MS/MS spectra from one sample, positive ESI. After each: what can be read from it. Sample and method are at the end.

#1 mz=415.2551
High [above 50% of base peak]: 302.1711 [C13H24N3O5+]
Mid [15-50%]: 171.0765 [C7H11N2O3+] / 227.1390 [C11H19N2O3+] / 415.2552 [precursor]
Low [below 15%]: 189.1233 [C8H17N2O3+] / 199.1440 [C10H19N2O2+] / 284.1603 [C13H22N3O4+] / 303.1747
Result: C19H35N4O6+; most likely C19H34N4O6 as [M+H]+. No structure assigned. Likely class: Carboxylic acids and derivatives. RT 2.6 min.

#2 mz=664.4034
High [above 50% of base peak]: 213.1233 [C10H17N2O3+] / 353.2184
Mid [15-50%]: 254.1500 [C12H20N3O3+] / 325.2235 / 407.2653 / 424.2919 / 452.2867 [C22H38N5O5+]
Low [below 15%]: 110.0711 [C5H8N3+] / 116.0706 [C5H10NO2+] / 136.0757 [C8H10NO+] / 155.0814 [C7H11N2O2+] / 169.1336 [C9H17N2O+] / 197.1284 [C10H17N2O2+] / 214.1267 / 226.1549 [C11H20N3O2+] / 296.1970 [C15H26N3O3+] / 308.1966 [C16H26N3O3+] / 312.1917 [C15H26N3O4+] / 354.2219 / 379.2705 / 425.2937 / 434.2766 / 453.2897
Result: C32H54N7O8+; most likely C32H53N7O8 as [M+H]+. No structure assigned. RT 2.7 min.

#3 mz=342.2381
High [above 50% of base peak]: 229.1547 [C11H21N2O3+]
Mid [15-50%]: 183.1492 [C10H19N2O+]
Low [below 15%]: 211.1440 [C11H19N2O2+] / 230.1582 / 342.2388 [precursor]
Result: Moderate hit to diprotin A, CCC(C)C(N)C(=O)N1CCCC1C(=O)NC(C(=O)O)C(C)CC; C17H31N3O4 as [M+H]+. The formula is firmer than the structure. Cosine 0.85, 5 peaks. RT 3.2 min.

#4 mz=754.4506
High [above 50% of base peak]: 360.1917 [C19H26N3O4+]
Mid [15-50%]: 197.1284 [C10H17N2O2+] / 263.1389 [C14H19N2O3+] / 296.1968 [C15H26N3O3+]
Low [below 15%]: 169.1335 [C9H17N2O+] / 361.1950 / 367.2702 / 395.2652 / 754.4452 [precursor]
Result: The ion is C39H60N7O8+. RT 3.8 min.

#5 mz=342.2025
High [above 50% of base peak]: 132.1019 [C6H14NO2+] / 183.1128 [C9H15N2O2+]
Mid [15-50%]: 183.1491 [C10H19N2O+]
Low [below 15%]: 118.0862 [C5H12NO2+] / 133.1051 / 184.1162 / 197.1283 [C10H17N2O2+] / 211.1077 [C10H15N2O3+] / 211.1440 [C11H19N2O2+]
Result: C16H28N3O5+; most likely C16H27N3O5 as [M+H]+. No structure assigned. RT 2.8 min.

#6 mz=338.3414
High [above 50% of base peak]: 303.3044 [C22H39+] / 321.3150 [C22H41O+] / 338.3414 [precursor]
Mid [15-50%]: 109.1010 [C8H13+] / 111.0804 / 111.1168 [C8H15+] / 114.0913 [C6H12NO+] / 121.1010 [C9H13+] / 123.1167 [C9H15+] / 128.1068 [C7H14NO+] / 135.1167 [C10H15+] / 149.1325 [C11H17+] / 163.1480 [C12H19+]
Low [below 15%]: 100.0756 / 107.0854 / 125.0960 / 125.1324 [C9H17+] / 137.1324 [C10H17+] / 139.1116 [C9H15O+] / 142.1228 [C8H16NO+] / 156.1386 [C9H18NO+] / 177.1637 [C13H21+] / 191.1793 / 205.1948 / 233.2264 / 247.2418 / 304.3082 / 322.3188
Result: [M+H]+ of FA 22:1 amide, C22H43NO; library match, given at the level the spectrum supports. RT 8.9 min.

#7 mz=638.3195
High [above 50% of base peak]: 217.1335 [C13H17N2O+] / 227.1026 [C10H15N2O4+] / 245.1284 [C14H17N2O2+] / 326.1710 [C15H24N3O5+] / 374.1709 [C19H24N3O5+]
Mid [15-50%]: 120.0807 [C8H10N+] / 166.0863 [C9H12NO2+] / 265.1545 [C14H21N2O3+] / 375.1750 / 445.2447 [C23H33N4O5+] / 473.2390 [C24H33N4O6+] / 491.2500 [C24H35N4O7+]
Low [below 15%]: 102.0549 [C4H8NO2+] / 129.1022 [C6H13N2O+] / 183.1127 [C9H15N2O2+] / 199.1073 [C9H15N2O3+] / 201.1232 [C9H17N2O3+] / 228.1055 / 229.1184 [C10H17N2O4+] / 277.1180 [C14H17N2O4+] / 298.1761 [C14H24N3O4+] / 327.1743 / 346.1761 [C18H24N3O4+] / 356.1602 [C19H22N3O4+] / 446.2478 / 474.2438 / 492.2537 / 638.3196 [precursor]
Result: C33H44N5O8+; most likely C33H43N5O8 as [M+H]+. No structure assigned. RT 3.7 min.
Chance of each structure for C33H43N5O8 [M+H]+: CC(C)C(NC(=O)C(CCC(=O)O)NC(=O)C1CCCN1C(=O)C(N)Cc1ccccc1)C(=O)NC(Cc1ccccc1)C(=O)O (in silico) 22% | other 78%

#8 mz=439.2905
High [above 50% of base peak]: 183.1492 [C10H19N2O+] / 211.1440 [C11H19N2O2+] / 326.2073 [C16H28N3O4+]
Mid [15-50%]: 229.1547 [C11H21N2O3+]
Low [below 15%]: 126.0550 [C6H8NO2+] / 235.1553 [C12H19N4O+] / 327.2107 / 439.2917 [precursor]
Result: C22H39N4O5+; most likely C22H38N4O5 as [M+H]+. No structure assigned. RT 2.8 min.
Chance of each structure for C22H38N4O5 [M+H]+: CC(C)CC(N)C(=O)N1CCCC1C(=O)N1CCCC1C(=O)NC(CC(C)C)C(=O)O 9% | CCC(C)C(N)C(=O)N1CCCC1C(=O)N1CCCC1C(=O)NC(CC(C)C)C(=O)O (in silico) 7% | CCC(C)C(NC(=O)C1CCCN1C(=O)C1CCCN1C(=O)C(N)CC(C)C)C(=O)O (in silico) 4% | CCC(C)C(N)C(=O)N1CCCC1C(=O)N1CCCC1C(=O)NC(C(=O)O)C(C)CC (in silico) 4% | other 76%

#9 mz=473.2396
High [above 50% of base peak]: 158.0965 [C11H12N+] / 185.1073 [C12H13N2+] / 298.1913 [C18H24N3O+]
Mid [15-50%]: 148.0604 [C5H10NO4+] / 196.0756 [C13H10NO+] / 253.1182 [C12H17N2O4+] / 271.1288 [C12H19N2O5+] / 299.1237 [C13H19N2O6+] / 326.1865 [C19H24N3O2+] / 430.2424
Low [below 15%]: 130.0499 [C5H8NO3+] / 130.0650 [C9H8N+] / 141.1021 [C7H13N2O+] / 156.0812 [C11H10N+] / 159.0996 / 170.0601 [C11H8NO+] / 197.1284 [C10H17N2O2+] / 213.1022 [C13H13N2O+] / 229.1546 [C11H21N2O3+] / 243.1338 [C11H19N2O4+] / 261.1445 [C11H21N2O5+] / 281.1135 [C13H17N2O5+] / 299.1949 / 302.1711 [C13H24N3O5+] / 309.1598 [C19H21N2O2+] / 317.1584 / 428.3049 / 473.2390 [precursor]
Result: C24H33N4O6+; most likely C24H32N4O6 as [M+H]+. No structure assigned. RT 2.9 min.

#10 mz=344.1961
High [above 50% of base peak]: 158.0964 [C11H12N+]
Low [below 15%]: 132.1018 [C6H14NO2+] / 141.1021 [C7H13N2O+] / 144.0807 [C10H10N+] / 159.0998 / 168.0807 [C12H10N+] / 170.0963 [C12H12N+] / 184.0755 [C12H10NO+] / 185.1073 [C12H13N2+] / 187.1078 [C8H15N2O3+] / 187.1227 [C12H15N2+] / 196.0755 [C13H10NO+] / 327.1700 [C19H23N2O3+] / 344.1967 [precursor]
Result: C19H26N3O3+; most likely C19H25N3O3 as [M+H]+. No structure assigned. RT 3.4 min.
Chance of each structure for C19H25N3O3 [M+H]+: CCC(C)C(NC(=O)C1Cc2c([nH]c3ccccc23)C(C)N1)C(=O)O (in silico) 11% | CC(C)CC(NC(=O)C1Cc2c([nH]c3ccccc23)C(C)N1)C(=O)O (in silico) 3% | other 86%

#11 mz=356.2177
High [above 50% of base peak]: 132.1019 [C6H14NO2+] / 197.1284 [C10H17N2O2+]
Low [below 15%]: 120.0808 [C8H10N+] / 129.0658 [C5H9N2O2+] / 198.1319 / 225.1235 [C11H17N2O3+]
Result: C17H30N3O5+; most likely C17H29N3O5 as [M+H]+. No structure assigned. RT 3.3 min.

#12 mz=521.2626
High [above 50% of base peak]: 227.1026 [C10H15N2O4+] / 233.1285 [C13H17N2O2+] / 358.1972 [C16H28N3O6+] / 477.2820
Mid [15-50%]: 133.0859 [C6H13O3+] / 136.0757 [C8H10NO+] / 199.1076 [C9H15N2O3+] / 243.1339 [C11H19N2O4+] / 261.1234 [C14H17N2O3+] / 263.1389 [C14H19N2O3+] / 364.1978 [C16H30NO8+] / 390.1654 [C19H24N3O6+] / 521.2670 [precursor]
Low [below 15%]: 102.0549 [C4H8NO2+] / 132.1019 [C6H14NO2+] / 141.1022 [C7H13N2O+] / 183.1241 [C8H15N4O+] / 197.1284 [C10H17N2O2+] / 245.1135 [C10H17N2O5+] / 261.1439 [C11H21N2O5+] / 301.1655 / 329.1608 / 340.1867 [C16H26N3O5+] / 359.2006 / 408.1748 / 418.2332 [C22H32N3O5+] / 460.2552 / 478.2858
Result: C25H37N4O8+; most likely C25H36N4O8 as [M+H]+. No structure assigned. RT 2.8 min.

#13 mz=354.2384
High [above 50% of base peak]: 167.1543 [C10H19N2+] / 195.1491 [C11H19N2O+] / 223.1441 [C12H19N2O2+]
Mid [15-50%]: 257.1859 [C13H25N2O3+] / 354.2386 [precursor]
Low [below 15%]: 116.0706 [C5H10NO2+] / 168.1575 / 196.1526 / 208.0967 [C11H14NO3+] / 211.1441 [C11H19N2O2+] / 224.1477
Result: C18H32N3O4+; most likely C18H31N3O4 as [M+H]+. No structure assigned. Likely class: Carboxylic acids and derivatives. RT 2.8 min.

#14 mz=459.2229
High [above 50% of base peak]: 158.0964 [C11H12N+]
Mid [15-50%]: 185.1072 [C12H13N2+] / 196.0756 [C13H10NO+] / 257.1130 [C11H17N2O5+] / 285.1081 [C12H17N2O6+] / 342.1448 [C18H20N3O4+]
Low [below 15%]: 118.0862 [C5H12NO2+] / 156.0809 [C11H10N+] / 159.0918 [C10H11N2+] / 159.0998 / 168.0809 [C12H10N+] / 170.0599 [C11H8NO+] / 184.0757 [C12H10NO+] / 186.1107 / 213.0869 [C9H13N2O4+] / 213.1021 [C13H13N2O+] / 229.1183 [C10H17N2O4+] / 284.1239 [C12H18N3O5+] / 314.1498 [C17H20N3O3+] / 325.1182 [C18H17N2O4+] / 442.1970 [C23H28N3O6+] / 459.2244 [precursor]
Result: C23H31N4O6+; most likely C23H30N4O6 as [M+H]+. No structure assigned. Likely class: Carboxylic acids and derivatives. RT 3.3 min.

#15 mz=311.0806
High [above 50% of base peak]: 311.0808 [precursor]
Mid [15-50%]: 156.0114 [C6H6NO2S+] / 156.0768 [C6H10N3O2+] / 245.1034 [C12H13N4O2+]
Low [below 15%]: 108.0444 [C6H6NO+] / 157.0799 / 218.0231 [C6H8N3O4S+]
Result: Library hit: Sulfadimethoxine; C12H14N4O4S; [M+H]+; COc1cc(NS(=O)(=O)c2ccc(N)cc2)nc(OC)n1. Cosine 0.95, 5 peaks. RT 3.9 min.

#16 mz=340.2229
High [above 50% of base peak]: 153.1386 [C9H17N2+] / 181.1334 [C10H17N2O+] / 209.1284 [C11H17N2O2+]
Mid [15-50%]: 132.1018 [C6H14NO2+] / 181.0971 [C9H13N2O2+] / 209.0920 [C10H13N2O3+] / 243.1703 [C12H23N2O3+] / 340.2231 [precursor]
Low [below 15%]: 154.1419 / 167.1542 [C10H19N2+] / 168.1576 / 182.1370 / 195.1492 [C11H19N2O+] / 196.1525 / 210.1319 / 223.1441 [C12H19N2O2+] / 224.1478
Result: C17H30N3O4+; most likely C17H29N3O4 as [M+H]+. No structure assigned. RT 2.5 min.

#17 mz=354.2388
High [above 50% of base peak]: 167.1543 [C10H19N2+] / 195.1491 [C11H19N2O+] / 223.1441 [C12H19N2O2+]
Mid [15-50%]: 257.1859 [C13H25N2O3+] / 354.2388 [precursor]
Low [below 15%]: 168.1575 / 192.1018 [C11H14NO2+] / 196.1527 / 201.1232 [C9H17N2O3+] / 224.1477
Result: C18H32N3O4+; most likely C18H31N3O4 as [M+H]+. No structure assigned. RT 3.1 min.

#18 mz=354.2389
High [above 50% of base peak]: 167.1543 [C10H19N2+] / 195.1491 [C11H19N2O+] / 223.1441 [C12H19N2O2+]
Mid [15-50%]: 257.1859 [C13H25N2O3+] / 354.2386 [precursor]
Low [below 15%]: 168.1577 / 196.1525 / 201.1233 [C9H17N2O3+] / 224.1477
Result: C18H32N3O4+; most likely C18H31N3O4 as [M+H]+. No structure assigned. RT 3.0 min.

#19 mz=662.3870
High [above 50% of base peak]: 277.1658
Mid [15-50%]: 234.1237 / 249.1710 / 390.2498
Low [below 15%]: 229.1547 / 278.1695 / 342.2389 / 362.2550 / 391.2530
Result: Not annotated. RT 3.9 min.

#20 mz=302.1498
High [above 50% of base peak]: 159.0917 [C10H11N2+] / 285.1233 [C16H17N2O3+]
Mid [15-50%]: 114.0549 / 116.0706 / 132.0807 [C9H10N+] / 144.0808 [C10H10N+] / 170.0600 [C11H8NO+]
Low [below 15%]: 130.0651 / 160.0950 / 171.0764 / 172.0756 / 257.1284 [C15H17N2O2+] / 286.1269 / 302.1497 [precursor]
Result: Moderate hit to trp-pro, NC(Cc1c[nH]c2ccccc12)C(=O)N1CCCC1C(=O)O; C16H19N3O3 as [M+H]+. The formula is firmer than the structure. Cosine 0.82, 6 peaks. RT 2.4 min.

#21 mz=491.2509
High [above 50% of base peak]: 217.1335 [C13H17N2O+] / 227.1026 [C10H15N2O4+] / 344.1815 [C15H26N3O6+]
Mid [15-50%]: 120.0807 [C8H10N+] / 199.1077 [C9H15N2O3+] / 229.1183 [C10H17N2O4+] / 245.1283 [C14H17N2O2+] / 263.1387 [C14H19N2O3+] / 374.1708 [C19H24N3O5+] / 491.2503 [precursor]
Low [below 15%]: 102.0550 [C4H8NO2+] / 129.1022 [C6H13N2O+] / 136.0753 [C8H10NO+] / 183.1127 [C9H15N2O2+] / 183.1490 [C10H19N2O+] / 211.1440 [C11H19N2O2+] / 213.1230 [C10H17N2O3+] / 218.1365 / 228.1056 / 229.1545 [C11H21N2O3+] / 235.1550 / 247.1287 [C10H19N2O5+] / 263.1505 [C13H19N4O2+] / 300.2025 / 326.1713 [C15H24N3O5+] / 345.1846 / 392.1814 [C19H26N3O6+] / 447.2715
Result: C24H35N4O7+; most likely C24H34N4O7 as [M+H]+. No structure assigned. RT 2.9 min.
Chance of each structure for C24H34N4O7 [M+H]+: CC(C)C(NC(=O)C(CCC(=O)O)NC(=O)C1CCCN1C(=O)C(N)Cc1ccccc1)C(=O)O (in silico) 23% | other 77%

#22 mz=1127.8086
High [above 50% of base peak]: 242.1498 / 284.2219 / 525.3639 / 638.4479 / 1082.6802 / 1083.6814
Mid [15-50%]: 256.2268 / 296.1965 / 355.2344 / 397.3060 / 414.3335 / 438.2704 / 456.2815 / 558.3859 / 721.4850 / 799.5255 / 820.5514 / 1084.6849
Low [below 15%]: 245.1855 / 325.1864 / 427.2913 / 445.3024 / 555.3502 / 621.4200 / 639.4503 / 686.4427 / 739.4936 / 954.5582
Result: Not annotated. RT 7.4 min.

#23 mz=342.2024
High [above 50% of base peak]: 118.0861 [C5H12NO2+] / 183.1490 [C10H19N2O+] / 197.1282 [C10H17N2O2+]
Mid [15-50%]: 132.1018 [C6H14NO2+] / 183.1127 [C9H15N2O2+] / 211.1439 [C11H19N2O2+]
Low [below 15%]: 129.0657 [C5H9N2O2+] / 184.1524 / 225.1232 [C11H17N2O3+] / 245.1858 [C12H25N2O3+]
Result: C16H28N3O5+; most likely C16H27N3O5 as [M+H]+. No structure assigned. RT 2.7 min.

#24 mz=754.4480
High [above 50% of base peak]: 360.1917 [C19H26N3O4+]
Mid [15-50%]: 197.1284 [C10H17N2O2+] / 263.1390 [C14H19N2O3+] / 296.1968 [C15H26N3O3+] / 754.4453 [precursor]
Low [below 15%]: 169.1334 [C9H17N2O+] / 361.1949 / 367.2710 [C19H35N4O3+] / 395.2654
Result: The ion is C39H60N7O8+. RT 3.8 min.

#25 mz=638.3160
High [above 50% of base peak]: 227.1026 [C10H15N2O4+] / 245.1284 [C14H17N2O2+] / 326.1710 [C15H24N3O5+] / 374.1709 [C19H24N3O5+]
Mid [15-50%]: 120.0808 [C8H10N+] / 166.0863 [C9H12NO2+] / 199.1073 [C9H15N2O3+] / 201.1231 [C9H17N2O3+] / 217.1333 [C13H17N2O+] / 445.2443 [C23H33N4O5+] / 473.2390 [C24H33N4O6+] / 491.2497 [C24H35N4O7+]
Low [below 15%]: 102.0548 [C4H8NO2+] / 183.1127 [C9H15N2O2+] / 218.1368 / 229.1181 [C10H17N2O4+] / 265.1551 [C14H21N2O3+] / 277.1186 [C14H17N2O4+] / 327.1741 / 346.1755 [C18H24N3O4+] / 356.1599 [C19H22N3O4+] / 375.1741 / 446.2476 / 474.2416 / 492.2529 / 638.3210 [precursor]
Result: C33H44N5O8+; most likely C33H43N5O8 as [M+H]+. No structure assigned. RT 3.7 min.
Chance of each structure for C33H43N5O8 [M+H]+: CC(C)C(NC(=O)C(CCC(=O)O)NC(=O)C1CCCN1C(=O)C(N)Cc1ccccc1)C(=O)NC(Cc1ccccc1)C(=O)O (in silico) 22% | other 78%

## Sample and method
Organism or sample type: Pseudomonas sp. NP10-3
Acquired on: Q Exactive
Sample: method: C18 reverse phase, positive mode, Q Exactive; extract: methanol-water (1:1); strain: Pseudomonas sp. NP10-3; medium: R2A; material: culture supernatant
Data set: Populus trees 153 microbial isolates
